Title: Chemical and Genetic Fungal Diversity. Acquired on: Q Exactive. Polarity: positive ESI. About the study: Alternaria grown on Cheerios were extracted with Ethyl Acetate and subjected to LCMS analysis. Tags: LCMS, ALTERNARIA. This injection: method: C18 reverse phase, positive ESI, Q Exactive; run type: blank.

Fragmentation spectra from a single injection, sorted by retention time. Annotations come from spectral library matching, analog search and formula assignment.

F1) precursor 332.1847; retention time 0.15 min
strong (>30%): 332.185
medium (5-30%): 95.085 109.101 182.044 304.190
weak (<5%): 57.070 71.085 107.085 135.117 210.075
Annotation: Composition C19H26NO4+; not identified further.
Peak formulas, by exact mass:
  57.070 C4H9+
  71.085 C5H11+
  95.085 C7H11+
  107.085 C8H11+
  109.101 C8H13+
  135.117 C10H15+
  182.044 C8H8NO4+
  210.075 C10H12NO4+
  304.190 C18H26NO3+
  332.185 C19H26NO4+ (precursor)

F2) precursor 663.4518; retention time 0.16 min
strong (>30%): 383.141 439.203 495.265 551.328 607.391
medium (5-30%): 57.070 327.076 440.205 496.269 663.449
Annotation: [M+H]+, C42H63O4P, CC(C)(C)c1ccc(OP(=O)(Oc2ccc(C(C)(C)C)cc2C(C)(C)C)Oc2ccc(C(C)(C)C)cc2C(C)(C)C)c(C(C)(C)C)c1, Tris(2,4-di-tert-butylphenyl)phosphate [level 2].
Peak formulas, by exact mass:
  327.076 C18H16O4P+
  383.141 C22H24O4P+
  439.203 C26H32O4P+
  495.265 C30H40O4P+
  551.328 C34H48O4P+
  607.391 C38H56O4P+
  663.449 C42H64O4P+ (precursor)

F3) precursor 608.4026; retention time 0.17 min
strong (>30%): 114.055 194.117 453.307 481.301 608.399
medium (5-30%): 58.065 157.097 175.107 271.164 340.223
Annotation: Likely formula C31H53N5O7 ([M+H]+, ion C31H54N5O7+).
Peak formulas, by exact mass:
  58.065 C3H8N+
  114.055 C5H8NO2+
  157.097 C7H13N2O2+
  175.107 C7H15N2O3+
  194.117 C11H16NO2+
  271.164 C13H23N2O4+
  340.223 C17H30N3O4+
  453.307 C23H41N4O5+
  481.301 C24H41N4O6+
  608.399 C31H54N5O7+ (precursor)
Possible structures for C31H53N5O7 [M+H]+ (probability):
  CCC(C)C1NC(=O)C2CCCN2C(=O)C(C(C)CC)OC(=O)CCNC(=O)C(C)N(C)C(=O)C(C(C)CC)N(C)C1=O, p=7%
  CCC(C)C1N=C(O)C2CCCN2C(=O)C(CC(C)C)OC(=O)CCN=C(O)C(C)N(C)C(=O)C(C(C)CC)N(C)C1=O, p=6%
  other, p=87%

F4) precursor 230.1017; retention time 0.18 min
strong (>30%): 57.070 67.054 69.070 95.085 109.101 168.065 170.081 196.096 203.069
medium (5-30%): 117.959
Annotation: Composition C10H16NO5+; not identified further.
Peak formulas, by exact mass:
  57.070 C4H9+
  67.054 C5H7+
  69.070 C5H9+
  95.085 C7H11+
  109.101 C8H13+
  168.065 C8H10NO3+
  170.081 C8H12NO3+

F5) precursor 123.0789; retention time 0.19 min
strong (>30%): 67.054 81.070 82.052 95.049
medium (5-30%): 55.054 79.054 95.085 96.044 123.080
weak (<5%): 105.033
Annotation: Composition C8H11O+; not identified further.
Peak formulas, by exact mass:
  55.054 C4H7+
  67.054 C5H7+
  79.054 C6H7+
  81.070 C6H9+
  95.049 C6H7O+
  95.085 C7H11+
  123.080 C8H11O+ (precursor)

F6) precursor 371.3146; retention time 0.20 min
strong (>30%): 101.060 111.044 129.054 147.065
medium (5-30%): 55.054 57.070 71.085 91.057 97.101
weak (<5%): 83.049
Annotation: Formula C22H42O4, ion [M+H]+. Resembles Di(2-ethylhexyl) adipate (C(CCC)C(CC)COC(=O)CCCCC(=O)OCC(CC)CCCC) but not peak for peak; possibly an isomer.
Peak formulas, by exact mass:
  55.054 C4H7+
  57.070 C4H9+
  71.085 C5H11+
  101.060 C5H9O2+
  111.044 C6H7O2+
  129.054 C6H9O3+
  147.065 C6H11O4+

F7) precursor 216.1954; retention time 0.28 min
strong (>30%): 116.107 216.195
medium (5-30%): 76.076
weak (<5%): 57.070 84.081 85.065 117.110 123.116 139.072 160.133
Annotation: Composition C12H26NO2+; not identified further.
Peak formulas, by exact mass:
  76.076 C3H10NO+
  85.065 C5H9O+
  116.107 C6H14NO+
  123.116 C9H15+
  216.195 C12H26NO2+ (precursor)

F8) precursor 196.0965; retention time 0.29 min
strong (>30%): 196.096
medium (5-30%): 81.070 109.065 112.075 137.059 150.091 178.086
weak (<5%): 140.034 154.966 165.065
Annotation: Composition C10H14NO3+; not identified further.
Peak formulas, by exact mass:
  81.070 C6H9+
  109.065 C7H9O+
  112.075 C6H10NO+
  137.059 C8H9O2+
  140.034 C6H6NO3+
  150.091 C9H12NO+
  178.086 C10H12NO2+
  196.096 C10H14NO3+ (precursor)

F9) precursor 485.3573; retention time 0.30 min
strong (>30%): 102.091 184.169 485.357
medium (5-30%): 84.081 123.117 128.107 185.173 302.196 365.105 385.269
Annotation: Likely formula C26H48N2O6 ([M+H]+, ion C26H49N2O6+). Likely class: Piperidines.
Peak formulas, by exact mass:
  84.081 C5H10N+
  102.091 C5H12NO+
  123.117 C9H15+
  128.107 C7H14NO+
  184.169 C11H22NO+
  302.196 C15H28NO5+
  385.269 C20H37N2O5+
  485.357 C26H49N2O6+ (precursor)
Possible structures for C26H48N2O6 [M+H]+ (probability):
  CC1(C)CC(OC(=O)CCC(=O)OC2CC(C)(C)N(CCO)C(C)(C)C2)CC(C)(C)N1CCO, p=49%
  CCON1C(C)(C)CC(OC(=O)CCC(=O)OC2CC(C)(C)N(OCC)C(C)(C)C2)CC1(C)C, p=5%
  other, p=46%

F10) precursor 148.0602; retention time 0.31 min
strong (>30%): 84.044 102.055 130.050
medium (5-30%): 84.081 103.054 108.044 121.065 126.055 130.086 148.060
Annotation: glutamic acid, NC(CCC(=O)O)C(=O)O; C5H9NO4, [M+H]+. No standard was run.
Peak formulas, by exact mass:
  84.044 C4H6NO+
  102.055 C4H8NO2+
  130.050 C5H8NO3+
  148.060 C5H10NO4+ (precursor)
Possible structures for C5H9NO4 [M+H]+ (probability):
  glutamic acid, NC(CCC(=O)O)C(=O)O, p=95%
  other, p=5%

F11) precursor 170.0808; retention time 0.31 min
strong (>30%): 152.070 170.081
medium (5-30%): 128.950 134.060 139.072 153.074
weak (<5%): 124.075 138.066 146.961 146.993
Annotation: Likely formula C8H11NO3 ([M+H]+, ion C8H12NO3+).
Peak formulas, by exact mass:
  134.060 C8H8NO+
  152.070 C8H10NO2+
  170.081 C8H12NO3+ (precursor)
Possible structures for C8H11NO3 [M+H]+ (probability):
  Norepinephrine, NCC(O)c1ccc(O)c(O)c1, p=18%
  pyridoxine, Cc1ncc(CO)c(CO)c1O, p=9%
  other, p=73%

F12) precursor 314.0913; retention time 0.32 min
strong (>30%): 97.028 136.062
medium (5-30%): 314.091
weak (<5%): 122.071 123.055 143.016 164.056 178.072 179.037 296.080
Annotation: [M+H]+, C11H15N5O4S, CS(=O)CC1OC(n2cnc3c(N)ncnc32)C(O)C1O, 5'-Deoxy-5'-(methylsulfinyl)adenosine [level 2].
Peak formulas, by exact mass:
  97.028 C5H5O2+
  136.062 C5H6N5+ protonated adenine
  143.016 C6H7O2S+
  164.056 C6H6N5O+
  178.072 C7H8N5O+
  314.091 C11H16N5O4S+ (precursor)

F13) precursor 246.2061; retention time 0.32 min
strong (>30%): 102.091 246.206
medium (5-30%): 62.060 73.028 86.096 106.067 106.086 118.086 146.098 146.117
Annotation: Composition C13H28NO3+; not identified further.
Peak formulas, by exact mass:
  62.060 C2H8NO+
  73.028 C3H5O2+
  86.096 C5H12N+
  102.091 C5H12NO+
  106.086 C4H12NO2+
  118.086 C5H12NO2+
  146.117 C7H16NO2+
  246.206 C13H28NO3+ (precursor)

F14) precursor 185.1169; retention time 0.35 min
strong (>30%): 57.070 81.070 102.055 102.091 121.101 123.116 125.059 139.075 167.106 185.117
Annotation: Likely formula C10H16O3 ([M+H]+, ion C10H17O3+).
Peak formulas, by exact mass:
  57.070 C4H9+
  81.070 C6H9+
  121.101 C9H13+
  123.116 C9H15+
  125.059 C7H9O2+
  139.075 C8H11O2+
  167.106 C10H15O2+
  185.117 C10H17O3+ (precursor)

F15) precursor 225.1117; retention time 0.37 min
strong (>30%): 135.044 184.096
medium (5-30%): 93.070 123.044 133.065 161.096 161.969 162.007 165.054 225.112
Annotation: Likely formula C12H16O4 ([M+H]+, ion C12H17O4+).
Peak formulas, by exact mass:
  93.070 C7H9+
  123.044 C7H7O2+
  133.065 C9H9O+
  135.044 C8H7O2+
  161.096 C11H13O+
  165.054 C9H9O3+
  225.112 C12H17O4+ (precursor)
Possible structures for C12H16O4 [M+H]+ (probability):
  1-(1,3-Dihydro-4-hydroxy-1-isobenzofuran, CC(O)C(O)CC1OCc2c(O)cccc21, p=6%
  Vaccinol L, CC(O)C(O)CCc1cccc(O)c1C=O, p=5%
  other, p=89%

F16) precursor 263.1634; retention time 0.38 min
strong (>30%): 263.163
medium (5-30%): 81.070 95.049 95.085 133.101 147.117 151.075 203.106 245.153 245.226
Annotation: Composition C16H23O3+; not identified further.
Peak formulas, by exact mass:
  81.070 C6H9+
  95.049 C6H7O+
  95.085 C7H11+
  133.101 C10H13+
  147.117 C11H15+
  151.075 C9H11O2+
  203.106 C13H15O2+
  245.153 C16H21O2+
  263.163 C16H23O3+ (precursor)
Possible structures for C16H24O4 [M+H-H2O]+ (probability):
  CC1CCCC=CC2CC(O)CC2C(O)C=CC(=O)O1, p=28%
  other, p=72%

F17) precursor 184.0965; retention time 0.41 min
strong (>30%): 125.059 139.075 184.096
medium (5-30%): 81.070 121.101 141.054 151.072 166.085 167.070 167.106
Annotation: Composition C9H14NO3+; not identified further.
Peak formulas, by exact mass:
  81.070 C6H9+
  125.059 C7H9O2+
  139.075 C8H11O2+
  141.054 C7H9O3+
  166.085 C9H12NO2+
  167.070 C9H11O3+
  184.096 C9H14NO3+ (precursor)

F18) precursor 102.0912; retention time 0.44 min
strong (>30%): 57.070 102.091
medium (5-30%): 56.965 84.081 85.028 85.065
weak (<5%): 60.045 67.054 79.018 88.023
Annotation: Composition C5H12NO+; not identified further. May be an in-source fragment.
Peak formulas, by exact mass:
  57.070 C4H9+
  60.045 C2H6NO+
  67.054 C5H7+
  84.081 C5H10N+
  85.065 C5H9O+
  102.091 C5H12NO+ (precursor)

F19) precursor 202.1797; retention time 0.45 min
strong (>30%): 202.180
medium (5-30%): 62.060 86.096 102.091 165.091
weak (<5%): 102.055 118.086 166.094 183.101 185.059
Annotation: Composition C11H24NO2+; not identified further.
Peak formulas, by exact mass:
  62.060 C2H8NO+
  86.096 C5H12N+
  102.055 C4H8NO2+
  102.091 C5H12NO+
  118.086 C5H12NO2+
  202.180 C11H24NO2+ (precursor)
Possible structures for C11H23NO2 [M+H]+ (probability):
  4-Hydroxy-1-(2-hydroxyethyl)-2,2,6,6-tetramethylpiperidine, CC1(C)CC(O)CC(C)(C)N1CCO, p=20%
  other, p=80%

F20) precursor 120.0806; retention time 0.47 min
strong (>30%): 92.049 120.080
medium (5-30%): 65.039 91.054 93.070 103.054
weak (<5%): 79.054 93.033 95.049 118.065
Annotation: Composition C8H10N+; not identified further.
Peak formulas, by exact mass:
  65.039 C5H5+
  79.054 C6H7+
  91.054 C7H7+
  92.049 C6H6N+
  93.070 C7H9+
  103.054 C8H7+
  120.080 C8H10N+ (precursor)

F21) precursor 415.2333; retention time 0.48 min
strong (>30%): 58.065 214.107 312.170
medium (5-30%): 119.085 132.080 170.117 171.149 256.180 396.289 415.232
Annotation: Tentoxin, CC(C)CC1NC(=O)C(C)N(C)C(=O)CNC(=O)C(=Cc2ccccc2)N(C)C1=O or a close isomer (C22H30N4O4, [M+H]+).
Peak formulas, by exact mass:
  58.065 C3H8N+
  119.085 C9H11+
  132.080 C9H10N+
  170.117 C9H16NO2+
  171.149 C9H19N2O+
  214.107 C10H16NO4+
  256.180 C16H22N3+
  312.170 C18H22N3O2+
  415.232 C22H31N4O4+ (precursor)
Possible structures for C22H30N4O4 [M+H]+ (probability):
  Tentoxin, CC(C)CC1NC(=O)C(C)N(C)C(=O)CNC(=O)C(=Cc2ccccc2)N(C)C1=O, p=36%
  CC(C)CC1NC(=O)C(=Cc2ccccc2)N(C)C(=O)CNC(=O)C(C)N(C)C1=O, p=4%
  CC(C)CC1NC(=O)CNC(=O)C(=Cc2ccccc2)N(C)C(=O)C(C)N(C)C1=O, p=3%
  other, p=57%

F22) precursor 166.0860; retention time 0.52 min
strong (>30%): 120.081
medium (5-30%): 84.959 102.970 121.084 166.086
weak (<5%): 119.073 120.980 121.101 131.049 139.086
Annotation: Composition C9H12NO2+; not identified further.
Peak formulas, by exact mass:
  120.081 C8H10N+
  166.086 C9H12NO2+ (precursor)

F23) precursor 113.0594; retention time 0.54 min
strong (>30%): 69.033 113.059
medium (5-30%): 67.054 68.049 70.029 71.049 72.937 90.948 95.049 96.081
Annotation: Composition C6H9O2+; not identified further. May be an in-source fragment.
Peak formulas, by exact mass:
  67.054 C5H7+
  69.033 C4H5O+
  71.049 C4H7O+
  95.049 C6H7O+
  113.059 C6H9O2+ (precursor)

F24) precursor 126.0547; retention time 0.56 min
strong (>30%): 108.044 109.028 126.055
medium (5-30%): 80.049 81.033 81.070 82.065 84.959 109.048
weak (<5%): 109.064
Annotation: Likely formula C6H7NO2 ([M+H]+, ion C6H8NO2+).
Peak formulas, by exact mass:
  80.049 C5H6N+
  81.033 C5H5O+
  82.065 C5H8N+
  108.044 C6H6NO+
  109.028 C6H5O2+
  126.055 C6H8NO2+ (precursor)
Possible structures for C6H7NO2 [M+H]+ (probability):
  4-aminobenzene-1,3-diol, Nc1ccc(O)cc1O, p=14%
  4-Aminocatechol, Nc1ccc(O)c(O)c1, p=12%
  3-aminobenzene-1,2-diol, Nc1cccc(O)c1O, p=7%
  2-aminobenzene-1,3-diol, Nc1c(O)cccc1O, p=5%
  aminohydroquinone, Nc1cc(O)ccc1O, p=4%
  other, p=58%

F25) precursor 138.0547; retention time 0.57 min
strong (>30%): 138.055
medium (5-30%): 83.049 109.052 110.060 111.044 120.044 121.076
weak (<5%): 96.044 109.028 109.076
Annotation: Composition C7H8NO2+; not identified further.
Peak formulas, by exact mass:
  83.049 C5H7O+
  96.044 C5H6NO+
  109.028 C6H5O2+
  109.052 C6H7NO+•
  110.060 C6H8NO+
  111.044 C6H7O2+
  120.044 C7H6NO+
  138.055 C7H8NO2+ (precursor)

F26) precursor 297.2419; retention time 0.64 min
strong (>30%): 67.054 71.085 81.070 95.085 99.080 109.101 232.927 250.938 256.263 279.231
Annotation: Composition C18H33O3+; not identified further.
Peak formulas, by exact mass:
  67.054 C5H7+
  71.085 C5H11+
  81.070 C6H9+
  95.085 C7H11+
  99.080 C6H11O+
  109.101 C8H13+
  279.231 C18H31O2+

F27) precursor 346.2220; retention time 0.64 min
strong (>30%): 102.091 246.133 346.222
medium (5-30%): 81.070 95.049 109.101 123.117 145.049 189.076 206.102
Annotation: Likely formula C17H31NO6 ([M+H]+, ion C17H32NO6+).
Peak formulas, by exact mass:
  81.070 C6H9+
  95.049 C6H7O+
  102.091 C5H12NO+
  109.101 C8H13+
  123.117 C9H15+
  145.049 C6H9O4+
  189.076 C8H13O5+
  206.102 C8H16NO5+
  246.133 C11H20NO5+
  346.222 C17H32NO6+ (precursor)
Possible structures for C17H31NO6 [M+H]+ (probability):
  CC1(C)CC(O)CC(C)(C)N1CCOC(=O)CCC(=O)OCCO (in silico), p=16%
  COC(=O)CC(OCCN1C(C)(C)CC(O)CC1(C)C)C(=O)OC, p=3%
  other, p=81%

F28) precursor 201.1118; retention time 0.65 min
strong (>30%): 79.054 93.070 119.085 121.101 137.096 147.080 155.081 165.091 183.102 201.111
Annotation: Composition C10H17O4+; not identified further.
Peak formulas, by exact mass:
  79.054 C6H7+
  93.070 C7H9+
  119.085 C9H11+
  121.101 C9H13+
  137.096 C9H13O+
  147.080 C10H11O+
  165.091 C10H13O2+
  183.102 C10H15O3+
  201.111 C10H17O4+ (precursor)

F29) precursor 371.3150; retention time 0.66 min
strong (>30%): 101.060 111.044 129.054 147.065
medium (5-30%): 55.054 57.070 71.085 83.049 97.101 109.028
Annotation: [M+H]+ of C22H42O4. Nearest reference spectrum Di(2-ethylhexyl) adipate, C(CCC)C(CC)COC(=O)CCCCC(=O)OCC(CC)CCCC; the fit is partial, so an isomer is as likely.
Peak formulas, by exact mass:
  55.054 C4H7+
  57.070 C4H9+
  71.085 C5H11+
  101.060 C5H9O2+
  111.044 C6H7O2+
  129.054 C6H9O3+
  147.065 C6H11O4+

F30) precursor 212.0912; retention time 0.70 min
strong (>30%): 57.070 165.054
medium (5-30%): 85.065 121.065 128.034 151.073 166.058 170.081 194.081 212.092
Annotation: Composition C10H14NO4+; not identified further.
Peak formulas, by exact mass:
  57.070 C4H9+
  85.065 C5H9O+
  121.065 C8H9O+
  128.034 C5H6NO3+
  165.054 C9H9O3+
  170.081 C8H12NO3+
  194.081 C10H12NO3+
  212.092 C10H14NO4+ (precursor)

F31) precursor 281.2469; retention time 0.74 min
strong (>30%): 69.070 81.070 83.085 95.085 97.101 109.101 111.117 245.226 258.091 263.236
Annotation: Composition C18H33O2+; not identified further.
Peak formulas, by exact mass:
  69.070 C5H9+
  81.070 C6H9+
  83.085 C6H11+
  95.085 C7H11+
  97.101 C7H13+
  109.101 C8H13+
  111.117 C8H15+
  245.226 C18H29+
  263.236 C18H31O+

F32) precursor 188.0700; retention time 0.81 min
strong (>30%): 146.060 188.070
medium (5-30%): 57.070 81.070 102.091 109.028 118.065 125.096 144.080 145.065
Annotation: Composition C11H10NO2+; not identified further.
Peak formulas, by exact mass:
  109.028 C6H5O2+
  118.065 C8H8N+
  144.080 C10H10N+
  145.065 C10H9O+
  146.060 C9H8NO+
  188.070 C11H10NO2+ (precursor)

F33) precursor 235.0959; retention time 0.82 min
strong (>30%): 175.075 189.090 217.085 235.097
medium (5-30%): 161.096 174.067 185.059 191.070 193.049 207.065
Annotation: Likely formula C13H14O4 ([M+H]+, ion C13H15O4+).
Peak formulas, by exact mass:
  161.096 C11H13O+
  174.067 C11H10O2+•
  175.075 C11H11O2+
  185.059 C12H9O2+
  189.090 C12H13O2+
  191.070 C11H11O3+
  193.049 C10H9O4+
  207.065 C11H11O4+
  217.085 C13H13O3+
  235.097 C13H15O4+ (precursor)

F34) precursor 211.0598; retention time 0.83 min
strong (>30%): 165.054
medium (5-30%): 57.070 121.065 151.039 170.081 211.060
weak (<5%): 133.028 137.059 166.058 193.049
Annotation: Likely formula C10H10O5 ([M+H]+, ion C10H11O5+).
Peak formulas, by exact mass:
  121.065 C8H9O+
  137.059 C8H9O2+
  151.039 C8H7O3+
  165.054 C9H9O3+
  193.049 C10H9O4+
  211.060 C10H11O5+ (precursor)

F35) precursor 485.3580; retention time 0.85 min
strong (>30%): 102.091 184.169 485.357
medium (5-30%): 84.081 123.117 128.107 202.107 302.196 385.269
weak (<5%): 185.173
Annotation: Likely formula C26H48N2O6 ([M+H]+, ion C26H49N2O6+).
Peak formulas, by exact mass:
  84.081 C5H10N+
  102.091 C5H12NO+
  123.117 C9H15+
  128.107 C7H14NO+
  184.169 C11H22NO+
  202.107 C9H16NO4+
  302.196 C15H28NO5+
  385.269 C20H37N2O5+
  485.357 C26H49N2O6+ (precursor)
Possible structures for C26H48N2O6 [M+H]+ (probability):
  CC1(C)CC(OC(=O)CCC(=O)OC2CC(C)(C)N(CCO)C(C)(C)C2)CC(C)(C)N1CCO, p=49%
  CCON1C(C)(C)CC(OC(=O)CCC(=O)OC2CC(C)(C)N(OCC)C(C)(C)C2)CC1(C)C, p=5%
  other, p=46%

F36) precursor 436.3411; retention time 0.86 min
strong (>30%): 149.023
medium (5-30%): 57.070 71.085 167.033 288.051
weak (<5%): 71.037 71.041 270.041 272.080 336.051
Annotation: Likely formula C26H42O4 ([M+NH4]+, ion C26H46NO4+).
Peak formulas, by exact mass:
  57.070 C4H9+
  71.085 C5H11+
  149.023 C8H5O3+
  167.033 C8H7O4+
Possible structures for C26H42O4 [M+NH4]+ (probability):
  Dinonyl phthalate, CCCCCCCCCOC(=O)c1ccccc1C(=O)OCCCCCCCCC, p=11%
  Octyl decyl phthalate, CCCCCCCCCCOC(=O)c1ccccc1C(=O)OCCCCCCCC, p=5%
  1-O-heptyl 2-O-undecyl benzene-1,2-dicarboxylate, CCCCCCCCCCCOC(=O)c1ccccc1C(=O)OCCCCCCC, p=4%
  bis(2-ethylheptyl) benzene-1,2-dicarboxylate, CCCCCC(CC)COC(=O)c1ccccc1C(=O)OCC(CC)CCCCC, p=3%
  other, p=77%

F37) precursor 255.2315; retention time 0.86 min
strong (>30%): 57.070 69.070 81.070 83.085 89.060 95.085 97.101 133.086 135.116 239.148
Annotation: Composition C16H31O2+; not identified further.
Peak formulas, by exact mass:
  57.070 C4H9+
  69.070 C5H9+
  81.070 C6H9+
  83.085 C6H11+
  95.085 C7H11+
  97.101 C7H13+
  135.116 C10H15+

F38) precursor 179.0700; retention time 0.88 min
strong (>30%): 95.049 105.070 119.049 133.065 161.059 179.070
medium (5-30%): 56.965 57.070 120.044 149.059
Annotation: Likely formula C10H10O3 ([M+H]+, ion C10H11O3+).
Peak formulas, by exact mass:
  95.049 C6H7O+
  105.070 C8H9+
  119.049 C8H7O+
  133.065 C9H9O+
  149.059 C9H9O2+
  161.059 C10H9O2+
  179.070 C10H11O3+ (precursor)
